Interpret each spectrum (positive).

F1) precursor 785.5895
* 67.0548/50 C5H7+
* 81.0703/135 C6H9+
* 93.0702/86 C7H9+
* 95.0859/129 C7H11+
* 105.0701/71 C8H9+
* 107.0857/117 C8H11+
* 109.1014/87 C8H13+
* 119.0856/75 C9H11+
* 121.1013/96 C9H13+
* 133.1011/83 C10H13+
* 135.1168/105 C10H15+
* 147.1167/87 C11H15+
* 149.1324/76 C11H17+
* 161.1323/77 C12H17+
* 175.1480/52 C13H19+
* 195.1378/45 C12H19O2+
* 201.1635/40 C15H21+
* 215.1792/85 C16H23+
* 247.1687/43 C16H23O2+
* 321.2570/46 C24H33+
* 339.2674/112 C24H35O+
* 357.2780/1000 C24H37O2+
Result: Ion formula C48H81O8+; adduct and structure open. Elutes at 2.8 min.
Possible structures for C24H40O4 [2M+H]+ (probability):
  Deoxycholic acid, CC(CCC(=O)O)C1CCC2C3CCC4CC(O)CCC4(C)C3CC(O)C12C 0.30
  ChenoDeoxyCholic acid, CC(CCC(=O)O)C1CCC2C3C(O)CC4CC(O)CCC4(C)C3CCC12C 0.04
  none of these 0.66

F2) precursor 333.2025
* 57.0705/21 C4H9+
* 58.0659/57
* 67.0546/22 C5H7+
* 69.0703/18 C5H9+
* 79.0547/10 C6H7+
* 81.0703/30 C6H9+
* 91.0547/134 C7H7+
* 92.0579/59
* 93.0702/18 C7H9+
* 95.0857/24 C7H11+
* 107.0859/17 C8H11+
* 119.0861/11 C9H11+
* 121.1016/11 C9H13+
* 123.0552/11
* 145.1012/10 C11H13+
* 147.1173/11 C11H15+
* 240.2675/12
* 241.2717/40
* 277.1626/25
* 315.1933/116 C18H28NaO3+ (H2O lost)
* 315.2289/17
* 333.2034/1000 precursor
Result: Ion formula C18H30NaO4+; adduct and structure open. This ion alone may not settle the call. Elutes at 3.0 min.

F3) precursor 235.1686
* 57.0706/319 C4H9+
* 123.0443/21 C7H7O2+
* 179.1066/233 C11H15O2+ (C4H8 lost)
* 235.1690/1000 precursor
Result: Ion formula C15H23O2+; adduct and structure open. Elutes at 3.0 min.

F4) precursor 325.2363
* 55.0550/103 C4H7+
* 67.0549/90 C5H7+
* 69.0705/125 C5H9+
* 71.0861/157 C5H11+
* 79.0547/63 C6H7+
* 81.0704/198 C6H9+
* 93.0703/110 C7H9+
* 95.0859/166 C7H11+
* 99.0808/123 C6H11O+
* 105.0702/79 C8H9+
* 107.0857/82 C8H11+
* 109.0651/183 C7H9O+
* 109.1015/57 C8H13+
* 119.0857/59 C9H11+
* 121.1014/64 C9H13+
* 139.1117/57 C9H15O+
* 165.1273/354 C11H17O+
* 181.1585/107 C12H21O+
* 261.2209/165 C18H29O+ (CH2O2 + H2O lost)
* 279.2312/61 C18H31O2+ (CH2O2 lost)
* 289.2158/447 C19H29O2+ (2 H2O lost)
* 307.2262/1000 C19H31O3+ (H2O lost)
Result: C19H33O4+; most likely C19H32O4 as [M+H]+. No structure assigned. Elutes at 2.9 min.

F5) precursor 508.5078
* 55.0549/66 C4H7+
* 57.0706/123 C4H9+
* 62.0608/51 C2H8NO+
* 67.0548/56 C5H7+
* 69.0704/112 C5H9+
* 71.0862/80 C5H11+
* 79.0547/27 C6H7+
* 81.0705/51 C6H9+
* 83.0859/75 C6H11+
* 85.1018/36 C6H13+
* 86.0970/29 C5H12N+
* 88.0398/112 C3H6NO2+
* 95.0860/40 C7H11+
* 97.1017/30 C7H13+
* 104.1073/80 C5H14NO+
* 121.1014/33 C9H13+
* 155.0100/26
* 226.2527/427 C15H32N+
* 244.2633/139 C15H34NO+
* 309.2784/294 C20H37O2+
* 367.3235/26
* 508.5083/1000 precursor
Result: Ion formula probably C33H66NO2+. Elutes at 3.6 min.

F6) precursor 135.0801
* 67.0549/23
* 79.0547/86 C6H7+ (C3H4O lost)
* 91.0546/236 C7H7+ (C2H4O lost)
* 93.0702/125 C7H9+ (C2H2O lost)
* 105.0701/156 C8H9+ (CH2O lost)
* 107.0858/1000 C8H11+ (CO lost)
* 109.0650/81 C7H9O+ (C2H2 lost)
* 119.0603/30
* 119.0856/117
* 135.0805/122 precursor
Result: Ion formula C9H11O+; adduct and structure open. Possibly formed in the source. Elutes at 2.8 min.

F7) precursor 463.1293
* 73.0473/119
* 81.0339/70
* 91.0579/308 C4H11S+
* 95.0860/68
* 114.0735/92
* 126.0220/53
* 140.9944/68
* 149.0449/55
* 167.0556/134
* 197.0210/113
* 223.0635/567
* 225.0427/1000
* 227.0221/192
* 266.9990/136
* 268.9789/66
* 281.0490/132
* 283.0304/173 C15H9NO3S+•
* 285.0097/111
* 297.0821/135 C20H10FN2+
* 299.0609/811
* 337.2728/62
* 355.0681/172
Result: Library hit: CC1CN(c2ccc(OC(F)(F)F)cc2)CC(C)N1S(=O)(=O)c1cccc2c1CC(C(=O)O)C2; C23H25F3N2O5S; [M+H-2H2O]+. Elutes at 3.3 min.

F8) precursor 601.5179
* 55.0549/163 C4H7+
* 57.0706/46 C4H9+
* 67.0549/397 C5H7+
* 69.0706/206 C5H9+
* 79.0548/140 C6H7+
* 81.0704/427 C6H9+
* 83.0860/109 C6H11+
* 91.0546/65 C7H7+
* 93.0702/135 C7H9+
* 95.0859/338 C7H11+
* 97.1015/64 C7H13+
* 105.0703/47 C8H9+
* 107.0860/72 C8H11+
* 109.1015/151 C8H13+
* 119.0856/30 C9H11+
* 121.1012/107 C9H13+
* 123.1172/40 C9H15+
* 135.1172/61 C10H15+
* 149.1326/44 C11H17+
* 263.2375/40 C18H31O+
* 545.4940/29 C36H65O3+ (C3H4O lost)
* 601.5187/1000 precursor
Result: C39H69O4+; most likely C39H70O5 as [M+H-H2O]+. No structure assigned. Elutes at 4.5 min.

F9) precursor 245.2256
* 55.0550/65 C4H7+
* 67.0549/164 C5H7+
* 69.0705/78 C5H9+
* 79.0547/141 C6H7+
* 81.0704/203 C6H9+
* 91.0546/231 C7H7+
* 93.0703/188 C7H9+
* 95.0860/218 C7H11+
* 105.0702/217 C8H9+
* 107.0858/147 C8H11+
* 109.1015/91 C8H13+
* 119.0857/194 C9H11+
* 121.1013/168 C9H13+
* 133.1012/263 C10H13+
* 135.1171/71 C10H15+
* 147.1168/198 C11H15+ (C7H14 lost)
* 149.1322/78 C11H17+ (C7H12 lost)
* 161.1324/178 C12H17+ (C6H12 lost)
* 163.1478/75 C12H19+ (C6H10 lost)
* 175.1480/134 C13H19+ (C5H10 lost)
* 189.1638/73 C14H21+ (C4H8 lost)
* 245.2260/1000 precursor
Result: Formula only (level 4): ion C18H29+; adduct uncertain. Elutes at 3.5 min.

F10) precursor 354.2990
* 55.0550/97 C4H7+
* 57.0706/32 C4H9+
* 60.0451/210 C2H6NO+
* 67.0549/90 C5H7+
* 69.0705/146 C5H9+
* 81.0704/142 C6H9+
* 83.0860/115 C6H11+
* 90.0554/32 C3H8NO2+
* 91.0546/34 C7H7+
* 93.0703/39 C7H9+
* 95.0859/127 C7H11+
* 97.1015/73 C7H13+
* 109.1014/74 C8H13+
* 123.1168/31 C9H15+
* 133.1012/36 C10H13+
* 142.1590/80 C9H20N+
* 147.1167/30 C11H15+
* 154.1227/45 C9H16NO+
* 263.2367/39 C18H31O+ (C3H9NO2 lost)
* 280.2630/104 C18H34NO+ (C3H6O2 lost)
* 312.2891/191 C19H38NO2+ (C2H2O lost)
* 354.2996/1000 precursor
Result: Ion formula C21H40NO3+; adduct and structure open. Likely class: Fatty Acyls. Elutes at 3.3 min.

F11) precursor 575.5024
* 55.0549/154 C4H7+
* 57.0707/261 C4H9+
* 63.9451/59
* 67.0549/544 C5H7+
* 69.0704/189 C5H9+
* 71.0861/239 C5H11+
* 79.0547/109 C6H7+
* 81.0704/449 C6H9+
* 83.0860/129 C6H11+
* 85.1018/57 C6H13+
* 91.0545/74 C7H7+
* 93.0701/182 C7H9+
* 95.0859/478 C7H11+
* 97.1015/80 C7H13+
* 107.0860/75 C8H11+
* 109.1014/149 C8H13+
* 121.1012/47 C9H13+
* 123.1168/97 C9H15+
* 239.2361/51
* 262.2521/105
* 263.2577/56
* 575.5020/1000 precursor
Result: C37H67O4+; most likely C37H68O5 as [M+H-H2O]+. No structure assigned. Elutes at 4.4 min.

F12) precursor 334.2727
* 55.0549/32 C4H7+
* 67.0550/47 C5H7+
* 69.0704/18 C5H9+
* 79.0546/22 C6H7+
* 81.0704/66 C6H9+
* 82.0656/39 C5H8N+
* 93.0701/40 C7H9+
* 94.0655/102 C6H8N+
* 95.0860/58 C7H11+
* 96.0812/21 C6H10N+
* 107.0730/22
* 108.0812/78 C7H10N+
* 109.1016/20 C8H13+
* 120.0808/50 C8H10N+
* 122.0966/47 C8H12N+
* 124.1124/21 C8H14N+
* 134.0964/38 C9H12N+
* 136.1122/258 C9H14N+
* 148.1121/18 C10H14N+
* 264.1950/43
* 302.2462/52
* 334.2737/1000 precursor
Result: Ion formula C21H36NO2+; adduct and structure open. Elutes at 3.4 min.

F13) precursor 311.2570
* 55.0550/267 C4H7+
* 57.0706/200 C4H9+
* 67.0549/499 C5H7+
* 69.0705/335 C5H9+
* 71.0862/602 C5H11+
* 79.0548/210 C6H7+
* 81.0704/611 C6H9+
* 83.0860/228 C6H11+
* 93.0704/251 C7H9+
* 95.0860/499 C7H11+
* 97.1015/167 C7H13+
* 99.0808/392 C6H11O+
* 107.0858/238 C8H11+
* 109.1016/264 C8H13+
* 121.1014/208 C9H13+
* 135.1168/153 C10H15+
* 147.1169/311 C11H15+
* 183.1380/132 C11H19O2+
* 243.2101/146
* 261.2208/236 C18H29O+ (CH6O2 lost)
* 279.2316/1000 C18H31O2+ (CH4O lost)
* 311.2587/240 precursor
Result: Ion formula C19H35O3+; adduct and structure open. Elutes at 3.3 min.

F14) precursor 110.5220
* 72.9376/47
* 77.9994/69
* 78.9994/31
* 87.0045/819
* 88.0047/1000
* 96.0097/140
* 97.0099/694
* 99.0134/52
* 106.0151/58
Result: Unknown. Elutes at 5.8 min.

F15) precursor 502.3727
* 57.0706/335 C4H9+
* 67.0548/190 C5H7+
* 71.0861/620 C5H11+
* 79.0549/145 C6H7+
* 81.0703/143 C6H9+
* 85.1016/308 C6H13+
* 89.0601/1000
* 91.0546/351 C7H7+
* 93.0703/269 C7H9+
* 95.0860/131 C7H11+
* 105.0702/132 C8H9+
* 119.0857/161 C9H11+
* 121.0649/594 C8H9O+
* 133.0860/624
* 165.0908/287 C10H13O2+
* 177.1124/238
* 209.1170/135 C12H17O3+
* 247.2054/174 C17H27O+
* 291.2314/312
* 359.2060/829 C18H31O7+
* 361.2733/684
* 485.3468/592 C27H49O7+ (NH3 lost)
Result: Ion formula C27H52NO7+; adduct and structure open. Elutes at 3.1 min.

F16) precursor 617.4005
* 55.0551/102 C4H7+
* 56.0502/226 C3H6N+
* 60.0450/84 C2H6NO+
* 61.0113/65
* 70.0657/881 C4H8N+
* 72.0814/535 C4H10N+
* 74.0607/96 C3H8NO+
* 83.0609/69 C4H7N2+
* 84.0449/354 C4H6NO+
* 84.0812/1000 C5H10N+
* 86.0969/816 C5H12N+
* 87.0558/57 C3H7N2O+
* 91.0545/111 C7H7+
* 101.0713/56 C4H9N2O+
* 102.0553/105 C4H8NO2+
* 104.0532/88
* 110.0715/363 C5H8N3+
* 115.0868/83 C5H11N2O+
* 120.0810/392 C8H10N+
* 129.1023/424 C6H13N2O+
* 136.0759/232 C8H10NO+
* 143.1178/55 C7H15N2O+
Result: Ion formula C32H53N6O6+; adduct and structure open. Elutes at 6.0 min.

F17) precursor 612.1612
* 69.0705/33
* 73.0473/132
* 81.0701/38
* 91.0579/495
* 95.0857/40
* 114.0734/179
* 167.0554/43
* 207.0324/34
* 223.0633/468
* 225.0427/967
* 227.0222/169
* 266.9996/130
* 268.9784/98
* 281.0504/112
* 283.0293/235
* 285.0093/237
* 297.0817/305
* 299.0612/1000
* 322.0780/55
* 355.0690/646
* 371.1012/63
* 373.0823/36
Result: Not annotated. Elutes at 4.1 min.

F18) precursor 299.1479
* 55.0550/101 C4H7+
* 57.0342/91 C3H5O+
* 61.0290/63 C2H5O2+
* 69.0341/940 C4H5O+
* 71.0499/58 C4H7O+
* 81.0703/44 C6H9+
* 83.0497/285 C5H7O+
* 85.0288/277 C4H5O2+
* 87.0445/83 C4H7O2+
* 91.0548/100 C7H7+
* 95.0858/46 C7H11+
* 99.0443/81 C5H7O2+
* 103.0393/75 C4H7O3+
* 105.0701/69 C8H9+
* 107.0858/769 C8H11+
* 111.0443/215 C6H7O2+
* 119.0856/82 C9H11+
* 129.0547/408 C6H9O3+
* 135.0805/1000 C9H11O+
* 147.0652/230 C6H11O4+
* 165.0758/181 C6H13O5+
* 282.2781/57
Result: C15H23O6+; most likely C15H22O6 as [M+H]+. No structure assigned. Elutes at 2.8 min.
Possible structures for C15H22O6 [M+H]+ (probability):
  Cc1ccc(C2OCC(O)C(C(O)C(O)CO)O2)cc1C 0.14
  Cc1ccc(C2OC(CO)C(O)C(C(O)CO)O2)cc1C 0.11
  Cc1ccc(C2OCC(O)C(C(O)C(O)CO)O2)c(C)c1 0.05
  none of these 0.70

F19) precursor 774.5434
* 55.0548/29
* 60.0814/50 C3H10N+
* 67.0548/91 C5H7+
* 79.0549/61 C6H7+
* 81.0704/83 C6H9+
* 86.0969/279 C5H12N+
* 91.0545/64 C7H7+
* 93.0706/46 C7H9+
* 95.0861/54 C7H11+
* 98.9846/37
* 105.0704/39
* 107.0860/28
* 117.0700/31
* 120.9663/64
* 124.9999/172 C2H6O4P+
* 164.0085/53
* 184.0733/1000 C5H15NO4P+
* 185.0769/68
* 385.2737/181
* 390.2760/43 C20H41NO4P+
* 731.4907/38
* 774.5328/34
Result: Ion formula C45H77NO7P+; adduct and structure open. Elutes at 5.5 min.

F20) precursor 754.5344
* 55.0549/88 C4H7+
* 57.0342/55 C3H5O+
* 57.0706/247 C4H9+
* 67.0548/163 C5H7+
* 69.0705/84 C5H9+
* 71.0861/171 C5H11+
* 79.0549/95 C6H7+
* 81.0704/175 C6H9+
* 83.0859/61 C6H11+
* 85.1016/90 C6H13+
* 86.0969/325 C5H12N+
* 91.0546/190 C7H7+
* 93.0703/96 C7H9+
* 95.0858/152 C7H11+
* 105.0701/92 C8H9+
* 119.0857/82 C9H11+
* 124.9999/208 C2H6O4P+
* 133.1013/50 C10H13+
* 184.0733/1000 C5H15NO4P+
* 327.2887/202 C20H39O3+
* 361.2731/57 C23H37O3+
* 613.5178/550 C40H69O4+
Result: Ion formula C42H77NO8P+; adduct and structure open. Elutes at 3.7 min.

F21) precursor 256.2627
* 55.0549/25 C4H7+
* 57.0706/110 C4H9+
* 67.0548/21 C5H7+
* 69.0704/33 C5H9+
* 71.0497/10 C4H7O+
* 71.0861/49 C5H11+
* 74.0607/32 C3H8NO+
* 81.0704/19 C6H9+
* 83.0859/30 C6H11+
* 85.1015/18 C6H13+
* 88.0762/124 C4H10NO+
* 95.0861/21 C7H11+
* 97.1015/14 C7H13+
* 102.0917/70 C5H12NO+
* 112.0216/9
* 116.1072/23 C6H14NO+
* 190.0009/21
* 190.9997/10
* 191.9967/15
* 220.2145/9
* 238.0996/10
* 256.2632/1000 precursor
Result: Level 2: Palmitamide | C16H33NO | [M+H]+ | CCCCCCCCCCCCCCCC(N)=O Shorthand FA 16:0 amide. Branching and double-bond position are not determined by this spectrum. Elutes at 3.2 min.

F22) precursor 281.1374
* 55.0550/59 C4H7+
* 57.0342/152 C3H5O+
* 61.0291/123 C2H5O2+
* 69.0341/503 C4H5O+
* 73.0289/29
* 79.0547/26
* 81.0340/89 C5H5O+
* 83.0496/132 C5H7O+
* 85.0288/158 C4H5O2+
* 87.0445/35
* 91.0394/81 C3H7O3+
* 91.0546/73 C7H7+
* 99.0444/40 C5H7O2+
* 105.0701/66 C8H9+
* 107.0858/765 C8H11+
* 109.0651/37
* 111.0443/98 C6H7O2+
* 119.0857/88 C9H11+
* 129.0547/127 C6H9O3+
* 135.0805/1000 C9H11O+
* 147.0651/97 C6H11O4+
* 281.1377/46 precursor
Result: Ion formula C15H21O5+; adduct and structure open. Elutes at 2.8 min.
Possible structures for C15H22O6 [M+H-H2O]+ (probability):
  Cc1ccc(C2OC(CO)C(O)C(C(O)CO)O2)cc1C 0.27
  Cc1ccc(C2OCC(O)C(C(O)C(O)CO)O2)cc1C 0.09
  Cc1ccc(C2OCC(O)C(C(O)C(O)CO)O2)c(C)c1 0.07
  none of these 0.57

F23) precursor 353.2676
* 55.0550/271 C4H7+
* 57.0342/199 C3H5O+
* 57.0706/231 C4H9+
* 67.0549/636 C5H7+
* 69.0705/387 C5H9+
* 71.0862/465 C5H11+
* 79.0548/308 C6H7+
* 81.0704/727 C6H9+
* 83.0860/200 C6H11+
* 93.0703/350 C7H9+
* 95.0859/587 C7H11+
* 99.0808/230 C6H11O+
* 107.0859/234 C8H11+
* 109.1015/309 C8H13+
* 121.1013/229 C9H13+
* 135.1167/187 C10H15+
* 147.1169/170 C11H15+
* 183.1379/269 C11H19O2+
* 251.2371/172 C17H31O+
* 261.2208/285 C18H29O+ (C3H8O3 lost)
* 279.2317/331 C18H31O2+ (C3H6O2 lost)
* 353.2704/1000 precursor
Result: Ion formula C21H37O4+; adduct and structure open. Elutes at 3.0 min.

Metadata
Organism: Golden Syrian hamster
Instrument: Q Exactive Plus
Run details: treatment: no antibiotics; method: C8 column, positive mode, Q Exactive Plus; material: gut; health: uninfected
Dataset: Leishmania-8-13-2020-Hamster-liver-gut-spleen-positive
